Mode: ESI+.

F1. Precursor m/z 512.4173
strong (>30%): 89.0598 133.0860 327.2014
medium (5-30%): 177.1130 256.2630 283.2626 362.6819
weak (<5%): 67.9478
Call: Likely formula C26H54O8 ([M+NH4]+, ion C26H58NO8+).
Peak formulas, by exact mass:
  89.0598 = C4H9O2+
  133.0860 = C6H13O3+
  177.1130 = C8H17O4+
  256.2630 = C16H34NO+
  327.2014 = C14H31O8+
Chance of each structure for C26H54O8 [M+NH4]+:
  Dodecylheptaglycol, CCCCCCCCCCCCOCCOCCOCCOCCOCCOCCOCCO 0.30
  CCCCCCCCCCC(C)OCCOCCOCCOCCOCCOCCOCCO (in silico) 0.05
  none of these 0.65

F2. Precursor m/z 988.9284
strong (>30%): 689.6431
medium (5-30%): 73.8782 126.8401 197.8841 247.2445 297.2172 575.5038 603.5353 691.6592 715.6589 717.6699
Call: Level 3: TG 60:2 | C63H118O6 | [M+NH4]+.
Peak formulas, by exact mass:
  575.5038 = C37H67O4+
  603.5353 = C39H71O4+
  689.6431 = C45H85O4+
  691.6592 = C45H87O4+
  715.6589 = C47H87O4+

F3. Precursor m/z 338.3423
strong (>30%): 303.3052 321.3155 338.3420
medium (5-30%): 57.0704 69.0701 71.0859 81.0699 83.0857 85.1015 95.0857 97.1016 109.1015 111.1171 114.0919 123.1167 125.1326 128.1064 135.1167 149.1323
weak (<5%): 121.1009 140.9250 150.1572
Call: Likely formula C22H43NO ([M+H]+, ion C22H44NO+). Class: Fatty Acyls.
Peak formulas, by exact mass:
  57.0704 = C4H9+
  69.0701 = C5H9+
  71.0859 = C5H11+
  81.0699 = C6H9+
  83.0857 = C6H11+
  85.1015 = C6H13+
  95.0857 = C7H11+
  97.1016 = C7H13+
  109.1015 = C8H13+
  111.1171 = C8H15+
  114.0919 = C6H12NO+
  121.1009 = C9H13+
  123.1167 = C9H15+
  125.1326 = C9H17+
  128.1064 = C7H14NO+
  135.1167 = C10H15+
  149.1323 = C11H17+
  303.3052 = C22H39+
  321.3155 = C22H41O+
  338.3420 = precursor

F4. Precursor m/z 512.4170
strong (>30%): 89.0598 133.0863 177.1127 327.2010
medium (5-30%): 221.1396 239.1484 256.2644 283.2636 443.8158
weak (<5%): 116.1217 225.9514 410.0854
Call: Ion formula C26H58NO8+; adduct and structure open.
Peak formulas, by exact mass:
  89.0598 = C4H9O2+
  133.0863 = C6H13O3+
  177.1127 = C8H17O4+
  221.1396 = C10H21O5+
  239.1484 = C10H23O6+
  256.2644 = C16H34NO+
  327.2010 = C14H31O8+

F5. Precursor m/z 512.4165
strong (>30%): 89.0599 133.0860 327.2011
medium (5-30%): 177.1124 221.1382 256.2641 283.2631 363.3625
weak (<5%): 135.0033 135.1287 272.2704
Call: Likely formula C26H54O8 ([M+NH4]+, ion C26H58NO8+).
Peak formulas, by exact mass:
  89.0599 = C4H9O2+
  133.0860 = C6H13O3+
  177.1124 = C8H17O4+
  221.1382 = C10H21O5+
  256.2641 = C16H34NO+
  327.2011 = C14H31O8+
  363.3625 = C25H47O+
Chance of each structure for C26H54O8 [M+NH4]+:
  Dodecylheptaglycol, CCCCCCCCCCCCOCCOCCOCCOCCOCCOCCOCCO 0.30
  CCCCCCCCCCC(C)OCCOCCOCCOCCOCCOCCOCCO (in silico) 0.05
  none of these 0.65

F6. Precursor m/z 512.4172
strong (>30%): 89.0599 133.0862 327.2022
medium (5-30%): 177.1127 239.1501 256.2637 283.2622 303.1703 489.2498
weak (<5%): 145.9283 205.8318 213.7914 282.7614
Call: Ion formula C26H58NO8+; adduct and structure open. Class: Organooxygen compounds.
Peak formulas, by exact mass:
  89.0599 = C4H9O2+
  133.0862 = C6H13O3+
  177.1127 = C8H17O4+
  239.1501 = C10H23O6+
  256.2637 = C16H34NO+
  327.2022 = C14H31O8+

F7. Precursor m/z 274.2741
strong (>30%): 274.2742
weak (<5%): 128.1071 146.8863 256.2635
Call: Ion formula C16H36NO2+; adduct and structure open.
Peak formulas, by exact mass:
  128.1071 = C7H14NO+
  256.2635 = C16H34NO+
  274.2742 = precursor

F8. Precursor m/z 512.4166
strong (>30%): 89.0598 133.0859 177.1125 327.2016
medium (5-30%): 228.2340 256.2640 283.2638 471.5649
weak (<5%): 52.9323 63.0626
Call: Likely formula C26H54O8 ([M+NH4]+, ion C26H58NO8+).
Peak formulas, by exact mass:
  89.0598 = C4H9O2+
  133.0859 = C6H13O3+
  177.1125 = C8H17O4+
  256.2640 = C16H34NO+
  327.2016 = C14H31O8+
Chance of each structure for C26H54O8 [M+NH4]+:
  Dodecylheptaglycol, CCCCCCCCCCCCOCCOCCOCCOCCOCCOCCOCCO 0.30
  CCCCCCCCCCC(C)OCCOCCOCCOCCOCCOCCOCCO (in silico) 0.05
  none of these 0.65

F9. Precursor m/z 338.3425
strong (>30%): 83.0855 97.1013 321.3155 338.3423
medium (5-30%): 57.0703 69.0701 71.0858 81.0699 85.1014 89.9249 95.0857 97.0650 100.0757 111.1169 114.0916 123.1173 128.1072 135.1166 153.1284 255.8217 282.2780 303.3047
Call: Likely formula C22H43NO ([M+H]+, ion C22H44NO+). Class: Fatty Acyls.
Peak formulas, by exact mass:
  57.0703 = C4H9+
  69.0701 = C5H9+
  71.0858 = C5H11+
  81.0699 = C6H9+
  83.0855 = C6H11+
  85.1014 = C6H13+
  95.0857 = C7H11+
  97.0650 = C6H9O+
  97.1013 = C7H13+
  100.0757 = C5H10NO+
  111.1169 = C8H15+
  114.0916 = C6H12NO+
  123.1173 = C9H15+
  128.1072 = C7H14NO+
  135.1166 = C10H15+
  153.1284 = C10H17O+
  303.3047 = C22H39+
  321.3155 = C22H41O+
  338.3423 = precursor

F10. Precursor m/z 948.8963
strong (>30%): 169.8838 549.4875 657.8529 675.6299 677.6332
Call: Ion formula C60H118NO6+; adduct and structure open.
Peak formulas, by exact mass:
  549.4875 = C35H65O4+
  675.6299 = C44H83O4+

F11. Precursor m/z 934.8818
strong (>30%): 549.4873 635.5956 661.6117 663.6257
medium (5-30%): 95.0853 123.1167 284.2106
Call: Lipid: TG 56:1 (C59H112O6, [M+NH4]+).
Peak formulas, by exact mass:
  95.0853 = C7H11+
  123.1167 = C9H15+
  549.4873 = C35H65O4+
  635.5956 = C41H79O4+
  661.6117 = C43H81O4+

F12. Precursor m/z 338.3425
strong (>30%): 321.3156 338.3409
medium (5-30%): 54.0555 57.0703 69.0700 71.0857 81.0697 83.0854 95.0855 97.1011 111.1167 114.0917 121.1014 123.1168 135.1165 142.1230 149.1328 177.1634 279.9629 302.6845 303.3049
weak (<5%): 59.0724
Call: Likely formula C22H43NO ([M+H]+, ion C22H44NO+). Class: Fatty Acyls.
Peak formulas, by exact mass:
  57.0703 = C4H9+
  69.0700 = C5H9+
  71.0857 = C5H11+
  81.0697 = C6H9+
  83.0854 = C6H11+
  95.0855 = C7H11+
  97.1011 = C7H13+
  111.1167 = C8H15+
  114.0917 = C6H12NO+
  121.1014 = C9H13+
  123.1168 = C9H15+
  135.1165 = C10H15+
  142.1230 = C8H16NO+
  149.1328 = C11H17+
  177.1634 = C13H21+
  303.3049 = C22H39+
  321.3156 = C22H41O+
  338.3409 = precursor

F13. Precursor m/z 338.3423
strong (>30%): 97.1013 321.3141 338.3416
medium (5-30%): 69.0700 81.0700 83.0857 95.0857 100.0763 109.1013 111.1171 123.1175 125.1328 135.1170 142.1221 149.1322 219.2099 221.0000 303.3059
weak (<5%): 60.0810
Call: Lipid FA 22:1 amide (C22H43NO, [M+H]+); chains and positions are not fixed.
Peak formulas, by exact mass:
  60.0810 = C3H10N+
  69.0700 = C5H9+
  81.0700 = C6H9+
  83.0857 = C6H11+
  95.0857 = C7H11+
  97.1013 = C7H13+
  100.0763 = C5H10NO+
  109.1013 = C8H13+
  111.1171 = C8H15+
  123.1175 = C9H15+
  125.1328 = C9H17+
  135.1170 = C10H15+
  142.1221 = C8H16NO+
  149.1322 = C11H17+
  303.3059 = C22H39+
  321.3141 = C22H41O+
  338.3416 = precursor

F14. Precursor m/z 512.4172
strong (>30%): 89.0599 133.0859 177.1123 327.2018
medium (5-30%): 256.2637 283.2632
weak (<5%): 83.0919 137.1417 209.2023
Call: Likely formula C26H54O8 ([M+NH4]+, ion C26H58NO8+). Class: Organooxygen compounds.
Peak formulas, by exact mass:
  89.0599 = C4H9O2+
  133.0859 = C6H13O3+
  177.1123 = C8H17O4+
  256.2637 = C16H34NO+
  327.2018 = C14H31O8+
Chance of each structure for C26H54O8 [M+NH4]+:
  Dodecylheptaglycol, CCCCCCCCCCCCOCCOCCOCCOCCOCCOCCOCCO 0.30
  CCCCCCCCCCC(C)OCCOCCOCCOCCOCCOCCOCCO (in silico) 0.05
  none of these 0.65

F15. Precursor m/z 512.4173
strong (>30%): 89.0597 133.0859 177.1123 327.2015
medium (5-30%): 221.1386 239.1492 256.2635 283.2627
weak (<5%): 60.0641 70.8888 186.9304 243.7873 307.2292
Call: Ion formula C26H58NO8+; adduct and structure open.
Peak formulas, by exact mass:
  89.0597 = C4H9O2+
  133.0859 = C6H13O3+
  177.1123 = C8H17O4+
  221.1386 = C10H21O5+
  239.1492 = C10H23O6+
  256.2635 = C16H34NO+
  327.2015 = C14H31O8+

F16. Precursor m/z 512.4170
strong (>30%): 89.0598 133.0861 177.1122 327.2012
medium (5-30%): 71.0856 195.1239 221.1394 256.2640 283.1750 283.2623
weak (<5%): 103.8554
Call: Ion formula C26H58NO8+; adduct and structure open.
Peak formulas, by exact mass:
  71.0856 = C5H11+
  89.0598 = C4H9O2+
  133.0861 = C6H13O3+
  177.1122 = C8H17O4+
  195.1239 = C8H19O5+
  221.1394 = C10H21O5+
  256.2640 = C16H34NO+
  283.1750 = C12H27O7+
  327.2012 = C14H31O8+

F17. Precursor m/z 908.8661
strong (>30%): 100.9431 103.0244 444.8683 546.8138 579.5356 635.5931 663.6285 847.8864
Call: Lipid: TG 54:0 (C57H110O6, [M+NH4]+).
Peak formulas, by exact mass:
  579.5356 = C37H71O4+
  663.6285 = C43H83O4+

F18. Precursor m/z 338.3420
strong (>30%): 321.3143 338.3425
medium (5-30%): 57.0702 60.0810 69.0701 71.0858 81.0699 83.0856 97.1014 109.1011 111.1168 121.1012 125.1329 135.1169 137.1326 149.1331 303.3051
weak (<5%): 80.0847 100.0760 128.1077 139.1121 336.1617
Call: Lipid FA 22:1 amide (C22H43NO, [M+H]+); chains and positions are not fixed.
Peak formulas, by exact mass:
  57.0702 = C4H9+
  60.0810 = C3H10N+
  69.0701 = C5H9+
  71.0858 = C5H11+
  81.0699 = C6H9+
  83.0856 = C6H11+
  97.1014 = C7H13+
  100.0760 = C5H10NO+
  109.1011 = C8H13+
  111.1168 = C8H15+
  121.1012 = C9H13+
  125.1329 = C9H17+
  128.1077 = C7H14NO+
  135.1169 = C10H15+
  137.1326 = C10H17+
  139.1121 = C9H15O+
  149.1331 = C11H17+
  303.3051 = C22H39+
  321.3143 = C22H41O+
  338.3425 = precursor

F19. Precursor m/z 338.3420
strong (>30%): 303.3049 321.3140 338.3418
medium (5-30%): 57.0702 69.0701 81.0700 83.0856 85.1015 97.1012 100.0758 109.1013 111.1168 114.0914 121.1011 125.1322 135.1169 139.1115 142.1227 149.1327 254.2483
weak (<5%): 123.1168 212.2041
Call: Tentative: FA 22:1 amide (C22H43NO, [M+H]+).
Peak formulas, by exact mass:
  57.0702 = C4H9+
  69.0701 = C5H9+
  81.0700 = C6H9+
  83.0856 = C6H11+
  85.1015 = C6H13+
  97.1012 = C7H13+
  100.0758 = C5H10NO+
  109.1013 = C8H13+
  111.1168 = C8H15+
  114.0914 = C6H12NO+
  121.1011 = C9H13+
  123.1168 = C9H15+
  125.1322 = C9H17+
  135.1169 = C10H15+
  139.1115 = C9H15O+
  142.1227 = C8H16NO+
  149.1327 = C11H17+
  254.2483 = C16H32NO+
  303.3049 = C22H39+
  321.3140 = C22H41O+
  338.3418 = precursor

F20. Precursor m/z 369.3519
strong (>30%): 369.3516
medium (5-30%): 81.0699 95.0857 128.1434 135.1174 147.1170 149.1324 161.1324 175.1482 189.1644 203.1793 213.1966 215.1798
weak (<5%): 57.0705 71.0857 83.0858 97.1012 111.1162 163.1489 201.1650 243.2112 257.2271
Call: Ion formula C27H45+; adduct and structure open. Class: Steroids and steroid derivatives.
Peak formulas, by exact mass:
  57.0705 = C4H9+
  71.0857 = C5H11+
  81.0699 = C6H9+
  83.0858 = C6H11+
  95.0857 = C7H11+
  97.1012 = C7H13+
  111.1162 = C8H15+
  135.1174 = C10H15+
  147.1170 = C11H15+
  149.1324 = C11H17+
  161.1324 = C12H17+
  163.1489 = C12H19+
  175.1482 = C13H19+
  189.1644 = C14H21+
  201.1650 = C15H21+
  203.1793 = C15H23+
  215.1798 = C16H23+
  243.2112 = C18H27+
  257.2271 = C19H29+
  369.3516 = precursor
Chance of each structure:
  5-beta-cholestan-3-beta,6-beta-diol, CC(C)CCCC(C)C1CCC2C3CC(O)C4CC(O)CCC4(C)C3CCC12C as [M+H-2H2O]+ 0.04
  Cholesterol, CC(C)CCCC(C)C1CCC2C3CC=C4CC(O)CCC4(C)C3CCC12C as [M+H-H2O]+ 0.03
  CC(C)CCCC(C)C1CCC2C3CCC4CC(O)CC(O)C4(C)C3CCC12C as [M+H-2H2O]+ 0.03
  none of these 0.90

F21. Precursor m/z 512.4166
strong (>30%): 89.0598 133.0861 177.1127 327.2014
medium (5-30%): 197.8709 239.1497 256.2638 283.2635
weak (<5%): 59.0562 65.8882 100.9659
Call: Ion formula C26H58NO8+; adduct and structure open. Class: Organooxygen compounds.
Peak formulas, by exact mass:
  89.0598 = C4H9O2+
  133.0861 = C6H13O3+
  177.1127 = C8H17O4+
  239.1497 = C10H23O6+
  256.2638 = C16H34NO+
  327.2014 = C14H31O8+

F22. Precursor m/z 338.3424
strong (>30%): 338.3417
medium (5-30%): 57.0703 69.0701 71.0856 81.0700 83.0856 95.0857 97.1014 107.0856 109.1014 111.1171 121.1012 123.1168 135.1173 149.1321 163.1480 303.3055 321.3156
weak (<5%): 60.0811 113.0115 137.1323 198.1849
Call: C22H43NO, [M+H]+: FA 22:1 amide or an isomer (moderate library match). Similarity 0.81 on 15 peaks.
Peak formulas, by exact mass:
  57.0703 = C4H9+
  69.0701 = C5H9+
  71.0856 = C5H11+
  81.0700 = C6H9+
  83.0856 = C6H11+
  95.0857 = C7H11+
  97.1014 = C7H13+
  107.0856 = C8H11+
  109.1014 = C8H13+
  111.1171 = C8H15+
  121.1012 = C9H13+
  135.1173 = C10H15+
  149.1321 = C11H17+
  303.3055 = C22H39+
  321.3156 = C22H41O+
  338.3417 = precursor

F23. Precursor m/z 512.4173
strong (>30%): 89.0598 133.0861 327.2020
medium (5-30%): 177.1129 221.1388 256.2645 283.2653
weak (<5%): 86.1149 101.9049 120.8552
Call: Ion formula C26H58NO8+; adduct and structure open.
Peak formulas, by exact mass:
  89.0598 = C4H9O2+
  133.0861 = C6H13O3+
  177.1129 = C8H17O4+
  221.1388 = C10H21O5+
  256.2645 = C16H34NO+
  327.2020 = C14H31O8+

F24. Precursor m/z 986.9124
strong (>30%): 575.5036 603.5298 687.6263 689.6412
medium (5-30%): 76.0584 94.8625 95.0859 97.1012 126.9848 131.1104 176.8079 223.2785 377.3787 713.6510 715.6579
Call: [M+NH4]+ of TG 60:3, C63H116O6 (rule-based lipid annotation).
Peak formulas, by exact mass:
  95.0859 = C7H11+
  97.1012 = C7H13+
  377.3787 = C26H49O+
  575.5036 = C37H67O4+
  687.6263 = C45H83O4+
  715.6579 = C47H87O4+

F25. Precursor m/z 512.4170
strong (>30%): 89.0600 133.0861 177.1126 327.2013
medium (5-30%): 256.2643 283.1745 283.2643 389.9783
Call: Likely formula C26H54O8 ([M+NH4]+, ion C26H58NO8+).
Peak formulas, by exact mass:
  89.0600 = C4H9O2+
  133.0861 = C6H13O3+
  177.1126 = C8H17O4+
  256.2643 = C16H34NO+
  283.1745 = C12H27O7+
  327.2013 = C14H31O8+
Chance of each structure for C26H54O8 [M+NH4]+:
  Dodecylheptaglycol, CCCCCCCCCCCCOCCOCCOCCOCCOCCOCCOCCO 0.30
  CCCCCCCCCCC(C)OCCOCCOCCOCCOCCOCCOCCO (in silico) 0.05
  none of these 0.65

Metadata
Source: Homo sapiens
Acquired on: Thermo Q Exactive Orbitrap
Preparation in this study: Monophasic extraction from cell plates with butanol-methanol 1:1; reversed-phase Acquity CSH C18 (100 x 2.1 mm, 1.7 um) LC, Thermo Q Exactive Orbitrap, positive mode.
Genotype: wild type control
Extract: butanol-methanol 1:1
Material: prostate cancer cells
Strain: 22Rv1
Sample: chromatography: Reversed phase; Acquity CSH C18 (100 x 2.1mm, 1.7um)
Project: THEM6-mediated lipid remodelling sustains stress resistance in cancer (Part 2)
Accession: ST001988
